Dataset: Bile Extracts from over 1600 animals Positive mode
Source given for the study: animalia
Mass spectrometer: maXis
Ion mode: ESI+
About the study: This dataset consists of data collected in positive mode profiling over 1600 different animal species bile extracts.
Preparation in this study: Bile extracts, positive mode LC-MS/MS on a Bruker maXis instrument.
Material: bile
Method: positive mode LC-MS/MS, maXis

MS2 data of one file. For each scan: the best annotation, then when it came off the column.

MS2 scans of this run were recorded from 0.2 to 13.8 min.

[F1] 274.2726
95.0883 2
97.9949 1
102.0902 6
106.0848 9
119.0821 2
149.1360 1
150.1293 1
184.0730 2
195.1366 2
198.1465 1
212.2379 2 C14H30N+ (C2H6O2 lost)
230.2463 6 C14H32NO+ (C2H4O lost)
231.2511 1
253.0437 1
254.9733 1
256.2608 16 C16H34NO+ (H2O lost)
257.2673 6
274.2730 100 C16H36NO2+ (precursor)
ID: Composition C16H36NO2+; not identified further. Likely class: Fatty Acyls. Eluted at 4.7 min.

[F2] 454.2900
95.0847 4
123.1119 3
184.0719 20
239.2328 6
257.2456 10 C16H33O2+
275.2566 4
282.2771 7 C18H36NO+
313.2721 100 C19H37O3+
314.2353 3
314.2777 22
315.2808 4
ID: Composition C21H45NO7P+; not identified further. Likely class: Glycerophospholipids. Eluted at 5.8 min.

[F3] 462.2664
105.0698 18 C8H9+
119.0840 16 C9H11+
126.0213 72 C2H8NO3S+
131.0851 29 C10H11+
133.0993 20
145.1014 23 C11H13+
147.1163 19 C11H15+
157.0984 31
159.1162 33 C12H15+
161.1320 35 C12H17+
185.1317 30 C14H17+
199.1484 100 C15H19+
200.1526 18
208.0645 33 C7H14NO4S+
209.1324 16 C16H17+
213.1630 37 C16H21+
337.2491 27 C24H33O+
462.2662 24 C26H40NO4S+ (precursor)
ID: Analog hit: Taurodeoxycholic acid | CC(CCC(=O)NCCS(=O)(=O)O)C1CCC2C3CCC4CC(O)CCC4(C)C3CC(O)C12C | [M+H-2H2O]+ | delta -2.0157 | -H2. Ion formula C26H40NO4S+. The link is tentative. Eluted at 5.1 min.

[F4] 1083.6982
381.3188 4 C24H45OS+
504.3155 14
505.3152 6
506.3279 100
507.3334 30
508.3318 11
522.3138 3
524.3402 7
525.3492 4
528.3110 8
529.3159 3
546.2657 4
546.3234 16
547.3324 5
562.3094 5
564.3316 29
565.3397 9
566.3347 3
ID: Composition C58H103N2O12S2+; not identified further. Likely class: Steroids and steroid derivatives. Eluted at 5.4 min.
Candidates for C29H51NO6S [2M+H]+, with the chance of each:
  3alpha,7alpha-dihydroxy-5beta-cholestan-26-oyl taurine, CC(CCCC(C)C1CCC2C3C(O)CC4CC(O)CCC4(C)C3CCC12C)C(=O)NCCS(=O)(=O)O 0.30
  not listed 0.70

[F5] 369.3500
107.0886 29
109.1027 23
119.0884 27
121.1020 17 C9H13+
133.0994 30 C10H13+
135.1190 20
145.1024 13 C11H13+
147.1161 100 C11H15+
149.1335 16 C11H17+
159.1159 19 C12H15+
161.1331 40 C12H17+
173.1357 14
189.1612 17
201.1656 17
215.1821 16
219.2102 14 C16H27+
229.1940 21 C17H25+
369.3488 20 C27H45+ (precursor)
ID: Composition C27H45+; not identified further. Eluted at 9.2 min.

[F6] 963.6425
155.0079 2
184.0703 4
216.0639 6
310.3089 7 C20H40NO+
341.3039 100 C21H41O3+
342.3075 20
343.3104 2
421.2687 9
422.2711 2
464.3126 22
465.3151 6
482.3227 78
483.3264 22
484.3275 3
ID: Composition C46H97N2O14P2+; not identified further. Likely class: Glycerophospholipids. Eluted at 6.3 min.

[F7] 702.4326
146.9814 23 C2H5NaO4P+
184.0729 100
185.0776 5
213.1103 4
359.0849 6
497.3820 7
498.3895 4
516.3804 6
517.3516 5
517.3881 5
519.3651 67
520.3698 19
521.3582 5
641.3574 3
643.3549 51 C31H57NaO10P+ (C3H9N lost)
644.3559 14
645.3643 6
702.4288 22 C34H66NNaO10P+ (precursor)
ID: Composition C34H66NNaO10P+; not identified further. Likely class: Glycerophospholipids. Eluted at 6.8 min.

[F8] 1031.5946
208.0637 11 C7H14NO4S+
337.2491 16
338.2570 4
462.2654 100
463.2698 32
464.2678 8
480.2749 26
481.2788 7
482.2763 2
498.2880 23
499.2931 7
516.2980 34
517.3030 9
518.2810 4
538.2849 6
1031.6036 3
ID: Composition C52H91N2O14S2+; not identified further. Likely class: Steroids and steroid derivatives. Eluted at 4.3 min.
Candidates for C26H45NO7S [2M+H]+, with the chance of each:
  Taurocholic acid, CC(CCC(=O)NCCS(=O)(=O)O)C1CCC2C3C(O)CC4CC(O)CCC4(C)C3CC(O)C12C 0.30
  CC1CC(O)CC2CC(O)C3C(CC(O)C4(C)C(C(C)CCC(=O)NCCS(=O)(=O)O)CCC34)C12 0.03
  not listed 0.67

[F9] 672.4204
109.0997 3
146.9819 25 C2H5NaO4P+
184.0730 32
185.0737 3
357.1069 3
441.2415 2
467.3728 9
468.3720 3
489.3538 100
490.3577 27
491.3640 8
613.3488 47 C30H55NaO9P+ (C3H9N lost)
614.3503 14
615.3477 4
672.4213 15 C33H64NNaO9P+ (precursor)
ID: Lipid PC 25:1;O (C33H64NO9P, [M+Na]+); chains and positions are not fixed. Eluted at 6.7 min.

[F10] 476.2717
120.9656 7
145.9985 4
176.9889 3
184.0712 6
195.0025 23 C3H9NaO6P+
308.9441 2
313.2719 52 C19H37O3+
314.2761 10
337.2651 2
353.2638 7 C19H38NaO4+
415.2215 17 C19H37NaO6P+ (C2H7NO lost)
416.2137 2
433.1134 2
433.2316 100 C19H39NaO7P+ (C2H5N lost)
434.2319 19
435.2335 4
467.1912 2
476.2700 4 C21H44NNaO7P+ (precursor)
ID: Level 3: C21H44NO7P | [M+Na]+ | LPE 16:0 or isomer. Eluted at 5.8 min.

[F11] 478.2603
126.0210 71 C2H8NO3S+
145.1001 20 C11H13+
147.1171 21 C11H15+
157.1011 24 C12H13+
159.1188 22 C9H19S+
161.0923 18
175.1120 41 C12H15O+
175.1516 35 C10H23S+
177.1258 33 C12H17O+
199.1464 31 C15H19+
201.1667 19 C12H25S+
208.0627 69 C7H14NO4S+
217.1562 61 C15H21O+
335.2345 61 C24H31O+
342.1754 24 C17H28NO4S+
353.2458 100 C24H33O2+
354.2475 19
478.2543 29
ID: Ion C26H40NO5S+, likely [M+H]+ of C26H39NO5S; structure open. Likely class: Steroids and steroid derivatives. Eluted at 4.9 min.
Candidates, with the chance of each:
  CC(CCC(=O)NCCS(=O)(=O)O)C1CCC2C3C=CC4=CC(=O)CCC4(C)C3CCC12C as [M+H]+ (in silico) 0.17
  CC(CCC(=O)NCCS(=O)(=O)O)C1CCC2C3C(O)CC4=CC(=O)CCC4(C)C3CCC12C as [M+H-H2O]+ 0.06
  not listed 0.77

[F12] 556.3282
126.0210 99 C2H8NO3S+
159.1180 32 C12H15+
161.1323 30 C12H17+
184.0724 36
187.1477 28 C14H19+
201.1634 67 C15H21+
215.1793 61 C16H23+
236.0584 100 C8H14NO5S+
264.0831 27 C17H14NS+
283.2383 33
321.2552 89
322.2560 26
395.2907 27 C27H39O2+
502.2956 89 C29H44NO4S+ (3 H2O lost)
503.3030 38 C26H47O7S+ (C3H3N lost)
504.3124 62
520.3119 43 C29H46NO5S+ (2 H2O lost)
522.3210 43
ID: Formula only (level 4): ion C29H50NO7S+; adduct uncertain. Eluted at 5.1 min.

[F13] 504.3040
95.0877 4
120.9643 10
145.9940 3
164.0084 3 C2H8NNaO4P+
176.9882 6
184.0723 29
195.0020 22 C3H9NaO6P+
216.1760 3
341.3035 52 C21H41O3+
342.2740 3
342.3071 10
381.2970 10 C21H42NaO4+
443.2076 3
443.2534 8 C21H41NaO6P+ (C2H7NO lost)
461.1826 5
461.2609 100 C21H43NaO7P+ (C2H5N lost)
462.2653 22
463.2597 3
ID: Tentative: LPE 18:0 (C23H48NO7P, [M+Na]+). Eluted at 6.4 min.

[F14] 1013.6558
104.1059 22 C5H14NO+
184.0728 8
459.2472 38
460.2511 8
496.3387 11
497.3384 2
510.3565 3
518.3198 100
519.3237 26
520.3256 6
522.3503 2
1013.6569 7 C48H100N2NaO14P2+ (precursor)
ID: Composition C48H100N2NaO14P2+; not identified further. Likely class: Glycerophospholipids. Eluted at 5.9 min.

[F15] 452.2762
95.0835 4
98.9839 5 H4O4P+
104.1058 4 C5H14NO+
107.0849 4 C8H11+
121.1023 4 C9H13+
124.9983 4
135.1174 4 C10H15+
173.0196 5 C3H10O6P+
184.0709 33
192.1400 3
223.0841 4
237.2197 3
251.1297 4
280.2287 5 C17H30NO2+
280.2663 18
311.2571 100 C19H35O3+
312.2581 10
450.2171 4
ID: Composition C21H43NO7P+; not identified further. Likely class: Glycerophospholipids. Eluted at 5.5 min.

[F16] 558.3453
126.0211 100 C2H8NO3S+
159.1178 29 C12H15+
161.1337 29 C12H17+
175.1490 20 C13H19+
189.1639 19 C14H21+
201.1631 52 C15H21+
213.1628 22 C16H21+
215.1801 42 C16H23+
236.0573 39
250.1092 18
255.2086 41 C19H27+
283.2400 33 C21H31+
323.2739 28 C21H39S+
379.2987 37
504.3148 82 C29H46NO4S+ (3 H2O lost)
505.3148 26 C26H49O7S+ (C3H3N lost)
522.3219 76 C29H48NO5S+ (2 H2O lost)
523.3229 24
ID: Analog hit: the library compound | CC(CCC(O)C(C)C(=O)NCCS(=O)(=O)O)C1CCC2C3C(O)CC4CC(O)CCC4(C)C3CC(O)C12C | [M+H-H2O]+ | delta +2.0157 | +H2. Ion formula C29H52NO7S+. Most simply two more hydrogens (a reduced form), position undetermined. The scaffold is a hypothesis. Eluted at 4.8 min.

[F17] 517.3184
133.0996 7 C10H13+
145.1021 7 C11H13+
147.1163 9 C11H15+
159.1169 9 C12H15+
199.1478 10 C15H19+
213.1641 16 C16H21+
215.1766 7
227.1788 12 C17H23+
241.1923 10 C18H25+
255.2075 14
355.1938 7 C19H31O4S+
365.3195 42 C24H45S+
366.3257 10
383.3289 39
384.3354 13
463.2859 100 C27H43O4S+ (3 H2O lost)
464.2910 29
465.2896 12
ID: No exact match. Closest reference: 5beta-Cholestane-3alpha,7alpha,12alpha,26-tetrol, CC(CO)CCCC(C)C1CCC2C3C(O)CC4CC(O)CCC4(C)C3CC(O)C12C ([M+H]+ 437.3625), shifted by +79.9568 (+O3S). Formula C27H48O7S, [M+H]+. The scaffold is a hypothesis. Eluted at 5.4 min.

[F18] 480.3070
98.9843 5 H4O4P+
104.1048 10
109.1022 4 C8H13+
111.1176 3
123.1123 3
124.9993 2
135.1155 3
155.0098 6 C3H8O5P+
173.0182 5
184.0705 22
198.0500 2
216.0665 4
247.2424 3
265.2481 4
308.2946 15 C20H38NO+
309.2904 5
339.2878 100 C21H39O3+
340.2938 18
ID: Composition C23H47NO7P+; not identified further. Likely class: Glycerophospholipids. Eluted at 6.0 min.

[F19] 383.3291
107.0840 37 C8H11+
133.1020 29 C10H13+
145.1003 42 C11H13+
147.1183 36
159.1158 50 C12H15+
161.1354 37
173.1319 45 C13H17+
187.1488 32 C14H19+
199.1490 53 C15H19+
201.1630 49 C15H21+
213.1622 66 C16H21+
215.1784 37 C16H23+
227.1774 41 C17H23+
253.1966 32 C19H25+
255.2094 39 C19H27+
257.2252 38 C19H29+
281.2274 48 C21H29+
365.3190 100 C27H41+ (H2O lost)
ID: Composition C27H43O+; not identified further. Likely class: Steroids and steroid derivatives. Eluted at 5.4 min.

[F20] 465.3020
107.0852 19 C8H11+
109.1023 26 C8H13+
121.1001 31 C9H13+
133.1015 29 C10H13+
135.1125 22
147.1181 43 C11H15+
149.1343 21
161.1326 34 C12H17+
175.1474 22 C13H19+
184.0713 100
189.1665 31 C11H25S+
201.1610 40
203.1792 27 C15H23+
215.1794 53 C16H23+
217.1962 28
229.1947 19 C17H25+
327.2949 21
465.2956 43
ID: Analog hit: 5beta-Cholestane-3alpha,7alpha,26-triol | CC(CO)CCCC(C)C1CCC2C3C(O)CC4CC(O)CCC4(C)C3CCC12C | [M+H-2H2O]+ | delta +79.9568 | +O3S. Ion formula C27H45O4S+. Treat the relationship as a lead only. Eluted at 6.1 min.

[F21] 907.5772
184.0732 6
198.0559 3
216.0636 6
282.2785 7 C18H36NO+
313.2719 100 C19H37O3+
314.2744 21
315.2775 3
393.2403 9
436.2796 21
437.2863 4
454.2908 63
455.2935 13
456.2966 4
ID: Composition C42H89N2O14P2+; not identified further. Likely class: Glycerophospholipids. Eluted at 5.8 min.
